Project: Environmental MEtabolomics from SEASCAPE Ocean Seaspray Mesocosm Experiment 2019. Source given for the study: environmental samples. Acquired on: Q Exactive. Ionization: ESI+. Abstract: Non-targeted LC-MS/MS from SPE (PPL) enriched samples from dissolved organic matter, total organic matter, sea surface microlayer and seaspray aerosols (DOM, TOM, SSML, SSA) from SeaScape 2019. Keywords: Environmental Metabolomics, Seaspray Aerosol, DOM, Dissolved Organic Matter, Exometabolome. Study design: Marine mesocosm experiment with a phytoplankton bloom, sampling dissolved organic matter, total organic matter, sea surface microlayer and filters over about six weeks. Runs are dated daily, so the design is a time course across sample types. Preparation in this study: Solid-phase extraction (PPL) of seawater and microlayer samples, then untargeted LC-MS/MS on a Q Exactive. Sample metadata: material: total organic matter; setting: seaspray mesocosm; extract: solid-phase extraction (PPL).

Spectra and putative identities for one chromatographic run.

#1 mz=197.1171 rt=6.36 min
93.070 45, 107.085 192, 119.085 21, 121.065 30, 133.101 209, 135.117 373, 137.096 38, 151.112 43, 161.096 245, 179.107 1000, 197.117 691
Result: C11H16O3, seen as [M+H]+. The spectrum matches Loliolide, CC1(C)CC(O)CC2(C)OC(=O)C=C12 (MSI level 2). Compound class: Organoheterocyclic compounds / Benzofurans.
Fragment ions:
93.070 C7H9+
107.085 C8H11+ loss of C3H6O3
119.085 C9H11+ loss of C2H6O3
121.065 C8H9O+ loss of C3H8O2
133.101 C10H13+ loss of CH2O2 + H2O
135.117 C10H15+ loss of CH2O3
137.096 C9H13O+ loss of C2H4O2
151.112 C10H15O+ loss of CH2O2
161.096 C11H13O+ loss of 2 H2O
179.107 C11H15O2+ loss of H2O
197.117 C11H17O3+ (precursor)

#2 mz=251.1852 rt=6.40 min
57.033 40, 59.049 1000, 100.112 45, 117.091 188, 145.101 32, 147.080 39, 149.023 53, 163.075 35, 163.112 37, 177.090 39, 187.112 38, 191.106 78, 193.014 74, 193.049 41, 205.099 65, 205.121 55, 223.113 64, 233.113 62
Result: Ion C12H27O5+, likely [M+H]+ of C12H26O5; structure open. Class: Organooxygen compounds.
Fragment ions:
57.033 C3H5O+
59.049 C3H7O+
117.091 C6H13O2+
Possible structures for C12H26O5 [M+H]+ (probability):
Tetrapropylene glycol, CC(O)COC(C)COC(C)COC(C)CO (0.48)
CC(O)COC(C)COCC(C)OCC(C)O (0.04)
1-[2-[2-(2-hydroxypropoxy)propoxy]propoxy]propan-2-ol, CC(O)COCC(C)OCC(C)OCC(C)O (0.03)
other (0.45)

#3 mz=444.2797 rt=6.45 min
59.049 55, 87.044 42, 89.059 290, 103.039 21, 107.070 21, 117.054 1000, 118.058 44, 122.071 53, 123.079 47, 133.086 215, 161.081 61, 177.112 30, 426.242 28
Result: Ion C19H42NO10+, likely [M+NH4]+ of C19H38O10; structure open. Class: Carboxylic acids and derivatives.
Fragment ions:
59.049 C3H7O+
87.044 C4H7O2+
89.059 C4H9O2+
117.054 C5H9O3+
123.079 C8H11O+
133.086 C6H13O3+
161.081 C7H13O4+
Possible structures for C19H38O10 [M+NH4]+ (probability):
CCOC(=O)CCOCCOCCOCCOCCOCCOCCOCCO (0.30)
CCOCCOCCOCCOCCOCCOCCOCCOCC(=O)OC (0.22)
other (0.48)

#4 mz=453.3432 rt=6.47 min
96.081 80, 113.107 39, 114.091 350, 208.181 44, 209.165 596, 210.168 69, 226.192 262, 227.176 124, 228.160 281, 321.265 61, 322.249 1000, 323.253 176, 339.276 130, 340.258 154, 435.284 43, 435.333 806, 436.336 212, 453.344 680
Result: Composition C24H45N4O4+; not identified further.
Fragment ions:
96.081 C6H10N+
114.091 C6H12NO+
208.181 C12H22N3+
209.165 C12H21N2O+
226.192 C12H24N3O+
227.176 C12H23N2O2+
228.160 C12H22NO3+
321.265 C18H33N4O+
322.249 C18H32N3O2+
339.276 C18H35N4O2+
435.333 C24H43N4O3+ loss of H2O
453.344 C24H45N4O4+ (precursor)

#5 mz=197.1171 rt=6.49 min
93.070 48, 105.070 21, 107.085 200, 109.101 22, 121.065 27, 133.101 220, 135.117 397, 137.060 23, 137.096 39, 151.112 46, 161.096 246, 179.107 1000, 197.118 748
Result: [M+H]+, C11H16O3, CC1(C)CC(O)CC2(C)OC(=O)C=C12, Loliolide [level 2]. Class: Organoheterocyclic compounds > Benzofurans.
Fragment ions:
93.070 C7H9+
105.070 C8H9+ loss of C3H8O3
107.085 C8H11+ loss of C3H6O3
109.101 C8H13+ loss of C3H4O3
121.065 C8H9O+ loss of C3H8O2
133.101 C10H13+ loss of CH2O2 + H2O
135.117 C10H15+ loss of CH2O3
137.060 C8H9O2+ loss of C3H8O
137.096 C9H13O+ loss of C2H4O2
151.112 C10H15O+ loss of CH2O2
161.096 C11H13O+ loss of 2 H2O
179.107 C11H15O2+ loss of H2O
197.118 C11H17O3+ (precursor)

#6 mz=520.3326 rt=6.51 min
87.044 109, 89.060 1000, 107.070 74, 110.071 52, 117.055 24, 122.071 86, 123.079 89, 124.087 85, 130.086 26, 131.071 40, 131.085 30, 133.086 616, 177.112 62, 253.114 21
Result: Formula C22H46O12, ion [M+NH4]+. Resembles undecaethylene glycol (OCCOCCOCCOCCOCCOCCOCCOCCOCCOCCOCCO) but not peak for peak; possibly an isomer. Belongs to Organic oxygen compounds / Organooxygen compounds.
Fragment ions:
87.044 C4H7O2+
89.060 C4H9O2+
131.071 C6H11O3+
133.086 C6H13O3+
177.112 C8H17O4+

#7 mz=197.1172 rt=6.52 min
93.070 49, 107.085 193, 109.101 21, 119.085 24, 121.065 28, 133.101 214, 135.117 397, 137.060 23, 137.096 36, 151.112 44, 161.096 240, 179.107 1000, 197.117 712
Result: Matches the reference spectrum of Loliolide. Formula C11H16O3, ion [M+H]+, structure OC1CC(C)(C)C2=CC(=O)OC2(C)C1. Class: Organoheterocyclic compounds > Benzofurans.
Fragment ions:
93.070 C7H9+
107.085 C8H11+ loss of C3H6O3
109.101 C8H13+ loss of C3H4O3
119.085 C9H11+ loss of C2H6O3
121.065 C8H9O+ loss of C3H8O2
133.101 C10H13+ loss of CH2O2 + H2O
135.117 C10H15+ loss of CH2O3
137.060 C8H9O2+ loss of C3H8O
137.096 C9H13O+ loss of C2H4O2
151.112 C10H15O+ loss of CH2O2
161.096 C11H13O+ loss of 2 H2O
179.107 C11H15O2+ loss of H2O
197.117 C11H17O3+ (precursor)

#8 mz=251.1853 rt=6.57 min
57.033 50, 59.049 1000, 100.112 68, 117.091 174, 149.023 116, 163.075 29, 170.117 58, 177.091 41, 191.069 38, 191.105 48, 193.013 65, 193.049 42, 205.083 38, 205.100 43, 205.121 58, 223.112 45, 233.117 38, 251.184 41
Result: Ion C12H27O5+, likely [M+H]+ of C12H26O5; structure open. Class: Organooxygen compounds.
Fragment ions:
57.033 C3H5O+
59.049 C3H7O+
117.091 C6H13O2+
251.184 C12H27O5+ (precursor)
Possible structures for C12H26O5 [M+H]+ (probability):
Tetrapropylene glycol, CC(O)COC(C)COC(C)COC(C)CO (0.48)
CC(O)COC(C)COCC(C)OCC(C)O (0.04)
other (0.48)

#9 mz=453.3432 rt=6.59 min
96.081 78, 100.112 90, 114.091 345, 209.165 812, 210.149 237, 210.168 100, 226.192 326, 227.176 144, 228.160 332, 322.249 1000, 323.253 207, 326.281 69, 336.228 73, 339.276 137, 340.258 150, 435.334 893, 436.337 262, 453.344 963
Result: Composition C24H45N4O4+; not identified further.
Fragment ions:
96.081 C6H10N+
100.112 C6H14N+
114.091 C6H12NO+
209.165 C12H21N2O+
210.149 C12H20NO2+
226.192 C12H24N3O+
227.176 C12H23N2O2+
228.160 C12H22NO3+
322.249 C18H32N3O2+
326.281 C18H36N3O2+
336.228 C18H30N3O3+
339.276 C18H35N4O2+
435.334 C24H43N4O3+ loss of H2O
453.344 C24H45N4O4+ (precursor)

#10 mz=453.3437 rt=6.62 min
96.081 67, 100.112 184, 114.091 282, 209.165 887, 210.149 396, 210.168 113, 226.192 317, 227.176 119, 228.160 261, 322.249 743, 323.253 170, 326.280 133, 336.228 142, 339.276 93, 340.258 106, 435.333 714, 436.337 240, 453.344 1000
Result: Composition C24H45N4O4+; not identified further.
Fragment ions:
96.081 C6H10N+
100.112 C6H14N+
114.091 C6H12NO+
209.165 C12H21N2O+
210.149 C12H20NO2+
226.192 C12H24N3O+
227.176 C12H23N2O2+
228.160 C12H22NO3+
322.249 C18H32N3O2+
326.280 C18H36N3O2+
336.228 C18H30N3O3+
339.276 C18H35N4O2+
435.333 C24H43N4O3+ loss of H2O
453.344 C24H45N4O4+ (precursor)

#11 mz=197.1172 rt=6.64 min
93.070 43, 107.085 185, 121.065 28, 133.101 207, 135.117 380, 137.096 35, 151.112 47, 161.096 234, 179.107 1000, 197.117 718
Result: [M+H]+, C11H16O3, CC1(C)CC(O)CC2(C)OC(=O)C=C12, Loliolide [level 2] A positional isomer or stereoisomer could give the same spectrum. Belongs to Benzofurans.
Fragment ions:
93.070 C7H9+
107.085 C8H11+ loss of C3H6O3
121.065 C8H9O+ loss of C3H8O2
133.101 C10H13+ loss of CH2O2 + H2O
135.117 C10H15+ loss of CH2O3
137.096 C9H13O+ loss of C2H4O2
151.112 C10H15O+ loss of CH2O2
161.096 C11H13O+ loss of 2 H2O
179.107 C11H15O2+ loss of H2O
197.117 C11H17O3+ (precursor)

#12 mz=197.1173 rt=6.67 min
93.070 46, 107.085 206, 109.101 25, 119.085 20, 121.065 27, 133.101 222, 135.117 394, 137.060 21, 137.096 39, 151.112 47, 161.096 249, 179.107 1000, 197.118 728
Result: Neutral formula C11H16O3 ([M+H]+); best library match Loliolide, SMILES CC1(C)CC(O)CC2(C)OC(=O)C=C12. (Benzofurans).
Fragment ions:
93.070 C7H9+
107.085 C8H11+ loss of C3H6O3
109.101 C8H13+ loss of C3H4O3
119.085 C9H11+ loss of C2H6O3
121.065 C8H9O+ loss of C3H8O2
133.101 C10H13+ loss of CH2O2 + H2O
135.117 C10H15+ loss of CH2O3
137.060 C8H9O2+ loss of C3H8O
137.096 C9H13O+ loss of C2H4O2
151.112 C10H15O+ loss of CH2O2
161.096 C11H13O+ loss of 2 H2O
179.107 C11H15O2+ loss of H2O
197.118 C11H17O3+ (precursor)

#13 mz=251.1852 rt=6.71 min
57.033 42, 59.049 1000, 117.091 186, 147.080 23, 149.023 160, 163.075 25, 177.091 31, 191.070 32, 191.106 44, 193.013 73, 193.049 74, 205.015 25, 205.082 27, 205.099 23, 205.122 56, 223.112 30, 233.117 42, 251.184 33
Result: Ion C12H27O5+, likely [M+H]+ of C12H26O5; structure open. Class: Organooxygen compounds.
Fragment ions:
57.033 C3H5O+
59.049 C3H7O+
117.091 C6H13O2+
251.184 C12H27O5+ (precursor)
Possible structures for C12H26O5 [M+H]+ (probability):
Tetrapropylene glycol, CC(O)COC(C)COC(C)COC(C)CO (0.48)
CC(O)COCC(C)OC(C)COCC(C)O (0.07)
CC(O)COC(C)COCC(C)OCC(C)O (0.04)
1-[2-[2-(2-hydroxypropoxy)propoxy]propoxy]propan-2-ol, CC(O)COCC(C)OCC(C)OCC(C)O (0.04)
other (0.37)

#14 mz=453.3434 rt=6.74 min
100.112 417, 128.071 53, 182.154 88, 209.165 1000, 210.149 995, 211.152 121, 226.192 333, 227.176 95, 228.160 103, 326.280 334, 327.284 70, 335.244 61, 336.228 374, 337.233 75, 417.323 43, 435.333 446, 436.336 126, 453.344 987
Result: Composition C24H45N4O4+; not identified further. Class: Lactams.
Fragment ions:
100.112 C6H14N+
128.071 C6H10NO2+
182.154 C11H20NO+
209.165 C12H21N2O+
210.149 C12H20NO2+
226.192 C12H24N3O+
227.176 C12H23N2O2+
228.160 C12H22NO3+
326.280 C18H36N3O2+
335.244 C18H31N4O2+
336.228 C18H30N3O3+
417.323 C24H41N4O2+ loss of 2 H2O
435.333 C24H43N4O3+ loss of H2O
453.344 C24H45N4O4+ (precursor)

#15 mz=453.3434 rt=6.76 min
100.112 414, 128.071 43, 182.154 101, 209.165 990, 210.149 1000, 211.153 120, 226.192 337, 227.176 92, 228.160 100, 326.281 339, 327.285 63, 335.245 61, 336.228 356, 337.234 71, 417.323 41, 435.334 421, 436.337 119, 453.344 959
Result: Composition C24H45N4O4+; not identified further. Class: Lactams.
Fragment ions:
100.112 C6H14N+
128.071 C6H10NO2+
182.154 C11H20NO+
209.165 C12H21N2O+
210.149 C12H20NO2+
226.192 C12H24N3O+
227.176 C12H23N2O2+
228.160 C12H22NO3+
326.281 C18H36N3O2+
335.245 C18H31N4O2+
336.228 C18H30N3O3+
417.323 C24H41N4O2+ loss of 2 H2O
435.334 C24H43N4O3+ loss of H2O
453.344 C24H45N4O4+ (precursor)

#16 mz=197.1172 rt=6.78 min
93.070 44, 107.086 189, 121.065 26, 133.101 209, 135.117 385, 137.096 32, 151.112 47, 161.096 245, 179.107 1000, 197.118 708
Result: [M+H]+, C11H16O3, CC1(C)CC(O)CC2(C)OC(=O)C=C12, Loliolide [level 2]. Compound class: Organoheterocyclic compounds / Benzofurans.
Fragment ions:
93.070 C7H9+
107.086 C8H11+ loss of C3H6O3
121.065 C8H9O+ loss of C3H8O2
133.101 C10H13+ loss of CH2O2 + H2O
135.117 C10H15+ loss of CH2O3
137.096 C9H13O+ loss of C2H4O2
151.112 C10H15O+ loss of CH2O2
161.096 C11H13O+ loss of 2 H2O
179.107 C11H15O2+ loss of H2O
197.118 C11H17O3+ (precursor)

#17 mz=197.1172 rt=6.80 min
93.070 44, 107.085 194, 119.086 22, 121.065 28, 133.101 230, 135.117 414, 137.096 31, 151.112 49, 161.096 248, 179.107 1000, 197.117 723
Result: [M+H]+ of Loliolide (C11H16O3); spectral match. CC1(C)CC(O)CC2(C)OC(=O)C=C12. Class: Benzofurans.
Fragment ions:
93.070 C7H9+
107.085 C8H11+ loss of C3H6O3
119.086 C9H11+ loss of C2H6O3
121.065 C8H9O+ loss of C3H8O2
133.101 C10H13+ loss of CH2O2 + H2O
135.117 C10H15+ loss of CH2O3
137.096 C9H13O+ loss of C2H4O2
151.112 C10H15O+ loss of CH2O2
161.096 C11H13O+ loss of 2 H2O
179.107 C11H15O2+ loss of H2O
197.117 C11H17O3+ (precursor)

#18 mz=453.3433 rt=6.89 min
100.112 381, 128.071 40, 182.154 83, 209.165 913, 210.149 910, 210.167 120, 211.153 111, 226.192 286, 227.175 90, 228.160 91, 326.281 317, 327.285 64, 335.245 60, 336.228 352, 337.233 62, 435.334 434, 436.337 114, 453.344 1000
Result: Composition C24H45N4O4+; not identified further. Class: Lactams.
Fragment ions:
100.112 C6H14N+
128.071 C6H10NO2+
182.154 C11H20NO+
209.165 C12H21N2O+
210.149 C12H20NO2+
226.192 C12H24N3O+
227.175 C12H23N2O2+
228.160 C12H22NO3+
326.281 C18H36N3O2+
335.245 C18H31N4O2+
336.228 C18H30N3O3+
435.334 C24H43N4O3+ loss of H2O
453.344 C24H45N4O4+ (precursor)

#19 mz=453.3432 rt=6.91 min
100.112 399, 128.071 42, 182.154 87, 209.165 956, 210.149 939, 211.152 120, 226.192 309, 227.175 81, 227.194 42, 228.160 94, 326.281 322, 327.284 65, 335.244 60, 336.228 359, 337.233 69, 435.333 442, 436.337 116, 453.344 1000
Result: Composition C24H45N4O4+; not identified further. Class: Lactams.
Fragment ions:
100.112 C6H14N+
128.071 C6H10NO2+
182.154 C11H20NO+
209.165 C12H21N2O+
210.149 C12H20NO2+
226.192 C12H24N3O+
227.175 C12H23N2O2+
228.160 C12H22NO3+
326.281 C18H36N3O2+
335.244 C18H31N4O2+
336.228 C18H30N3O3+
435.333 C24H43N4O3+ loss of H2O
453.344 C24H45N4O4+ (precursor)

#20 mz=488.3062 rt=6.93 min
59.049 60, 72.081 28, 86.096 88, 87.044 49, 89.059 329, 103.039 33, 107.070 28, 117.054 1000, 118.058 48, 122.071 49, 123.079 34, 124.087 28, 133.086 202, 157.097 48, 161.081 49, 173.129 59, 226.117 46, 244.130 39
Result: Ion C21H46NO11+, likely [M+NH4]+ of C21H42O11; structure open. Class: Carboxylic acids and derivatives.
Fragment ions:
59.049 C3H7O+
87.044 C4H7O2+
89.059 C4H9O2+
117.054 C5H9O3+
133.086 C6H13O3+
161.081 C7H13O4+
Possible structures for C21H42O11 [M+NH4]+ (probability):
CCOCCOCCOCCOCCOCCOCCOCCOCCOCC(=O)OC (0.38)
CCOC(=O)CCOCCOCCOCCOCCOCCOCCOCCOCCO (0.25)
other (0.37)

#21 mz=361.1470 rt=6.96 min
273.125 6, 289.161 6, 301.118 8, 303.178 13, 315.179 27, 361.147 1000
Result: Unknown.

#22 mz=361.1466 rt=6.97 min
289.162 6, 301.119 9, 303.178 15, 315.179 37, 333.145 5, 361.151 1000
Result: No annotation.

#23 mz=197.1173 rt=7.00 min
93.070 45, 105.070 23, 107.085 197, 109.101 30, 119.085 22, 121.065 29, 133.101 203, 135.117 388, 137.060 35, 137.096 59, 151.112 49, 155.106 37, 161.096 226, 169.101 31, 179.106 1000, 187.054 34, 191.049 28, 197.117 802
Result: Level 2: Loliolide | C11H16O3 | [M+H]+ | CC1(C)CC(O)CC2(C)OC(=O)C=C12. Belongs to Organoheterocyclic compounds > Benzofurans.
Fragment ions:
93.070 C7H9+
105.070 C8H9+ loss of C3H8O3
107.085 C8H11+ loss of C3H6O3
109.101 C8H13+ loss of C3H4O3
119.085 C9H11+ loss of C2H6O3
121.065 C8H9O+ loss of C3H8O2
133.101 C10H13+ loss of CH2O2 + H2O
135.117 C10H15+ loss of CH2O3
137.060 C8H9O2+ loss of C3H8O
137.096 C9H13O+ loss of C2H4O2
151.112 C10H15O+ loss of CH2O2
161.096 C11H13O+ loss of 2 H2O
179.106 C11H15O2+ loss of H2O
197.117 C11H17O3+ (precursor)

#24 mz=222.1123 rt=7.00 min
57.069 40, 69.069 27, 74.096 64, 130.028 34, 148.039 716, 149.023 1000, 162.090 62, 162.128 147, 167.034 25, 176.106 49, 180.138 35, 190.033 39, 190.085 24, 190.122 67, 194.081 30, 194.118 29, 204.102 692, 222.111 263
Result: Ion C12H16NO3+, likely [M+H]+ of C12H15NO3; structure open. Class: Benzene and substituted derivatives.
Fragment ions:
74.096 C4H12N+
148.039 C8H6NO2+ loss of C4H10O
149.023 C8H5O3+ loss of C4H11N
204.102 C12H14NO2+ loss of H2O
222.111 C12H16NO3+ (precursor)
Possible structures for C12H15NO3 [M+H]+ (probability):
2-(butylcarbamoyl)benzoic acid, CCCCNC(=O)c1ccccc1C(=O)O (0.12)
2-(2-methylpropylcarbamoyl)benzoic acid, CC(C)CNC(=O)c1ccccc1C(=O)O (0.09)
other (0.79)

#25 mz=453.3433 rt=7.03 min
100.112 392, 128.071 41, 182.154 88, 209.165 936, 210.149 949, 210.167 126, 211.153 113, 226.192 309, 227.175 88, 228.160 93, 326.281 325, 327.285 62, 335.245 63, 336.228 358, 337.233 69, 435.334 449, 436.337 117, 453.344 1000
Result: Composition C24H45N4O4+; not identified further. Class: Lactams.
Fragment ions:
100.112 C6H14N+
128.071 C6H10NO2+
182.154 C11H20NO+
209.165 C12H21N2O+
210.149 C12H20NO2+
226.192 C12H24N3O+
227.175 C12H23N2O2+
228.160 C12H22NO3+
326.281 C18H36N3O2+
335.245 C18H31N4O2+
336.228 C18H30N3O3+
435.334 C24H43N4O3+ loss of H2O
453.344 C24H45N4O4+ (precursor)

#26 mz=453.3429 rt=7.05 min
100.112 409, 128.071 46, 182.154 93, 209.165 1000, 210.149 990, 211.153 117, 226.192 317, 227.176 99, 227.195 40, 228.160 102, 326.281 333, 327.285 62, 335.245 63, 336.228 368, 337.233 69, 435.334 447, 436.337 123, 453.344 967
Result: Composition C24H45N4O4+; not identified further. Class: Lactams.
Fragment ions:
100.112 C6H14N+
128.071 C6H10NO2+
182.154 C11H20NO+
209.165 C12H21N2O+
210.149 C12H20NO2+
226.192 C12H24N3O+
227.176 C12H23N2O2+
228.160 C12H22NO3+
326.281 C18H36N3O2+
335.245 C18H31N4O2+
336.228 C18H30N3O3+
435.334 C24H43N4O3+ loss of H2O
453.344 C24H45N4O4+ (precursor)

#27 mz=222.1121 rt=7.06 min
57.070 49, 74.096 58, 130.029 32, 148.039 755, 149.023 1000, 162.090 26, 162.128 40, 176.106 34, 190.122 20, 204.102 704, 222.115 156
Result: Ion C12H16NO3+, likely [M+H]+ of C12H15NO3; structure open. Class: Benzene and substituted derivatives.
Fragment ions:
57.070 C4H9+
74.096 C4H12N+
148.039 C8H6NO2+ loss of C4H10O
149.023 C8H5O3+ loss of C4H11N
204.102 C12H14NO2+ loss of H2O
222.115 C12H16NO3+ (precursor)
Possible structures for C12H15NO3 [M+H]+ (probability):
2-(butylcarbamoyl)benzoic acid, CCCCNC(=O)c1ccccc1C(=O)O (0.12)
2-(2-methylpropylcarbamoyl)benzoic acid, CC(C)CNC(=O)c1ccccc1C(=O)O (0.09)
other (0.79)

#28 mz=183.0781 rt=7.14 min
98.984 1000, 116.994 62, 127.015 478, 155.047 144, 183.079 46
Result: Triethyl phosphate, CCOP(=O)(OCC)OCC; C6H15O4P, [M+H]+. No standard was run. Class: Organic phosphoric acids and derivatives.
Fragment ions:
98.984 H4O4P+ loss of C6H12
127.015 C2H8O4P+ loss of C4H8
155.047 C4H12O4P+ loss of C2H4
183.079 C6H16O4P+ (precursor)
Possible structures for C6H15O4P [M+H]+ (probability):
Triethyl phosphate, CCOP(=O)(OCC)OCC (0.98)
other (0.02)

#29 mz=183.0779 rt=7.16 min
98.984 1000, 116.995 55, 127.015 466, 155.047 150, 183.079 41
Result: Triethyl phosphate, CCOP(=O)(OCC)OCC; C6H15O4P, [M+H]+. No standard was run. Class: Organic phosphoric acids and derivatives.
Fragment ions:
98.984 H4O4P+ loss of C6H12
127.015 C2H8O4P+ loss of C4H8
155.047 C4H12O4P+ loss of C2H4
183.079 C6H16O4P+ (precursor)
Possible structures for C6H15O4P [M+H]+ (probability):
Triethyl phosphate, CCOP(=O)(OCC)OCC (0.98)
other (0.02)
